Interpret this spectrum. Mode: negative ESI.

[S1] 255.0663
123.0446 = 6 (C7H7O2-); 133.0293 = 1; 137.0608 = 1; 147.0087 = 19; 149.0244 = 11 (C8H5O3- from *C(=O)c1ccccc1C(=O)O); 151.0400 = 8 (C8H7O3-); 165.0192 = 3; 179.0349 = 6 (C9H7O4- from *COC(=O)c1ccccc1C(=O)O); 181.0661 = 2; 183.0815 = 96 (C13H11O-); 190.9984 = 2; 197.0609 = 2; 211.0764 = 23 (C14H11O2-); 237.0556 = 2; 255.0663 = 100 (precursor)
Best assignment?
C15H12O4, seen as [M-H]-; assigned to Monobenzyl phthalate, O=C(O)c1ccccc1C(=O)OCc1ccccc1. Class: Benzene and substituted derivatives.
Ranked candidates for C15H12O4 [M-H]-: Monobenzyl phthalate, O=C(O)c1ccccc1C(=O)OCc1ccccc1, p=100% | something else, p=0%
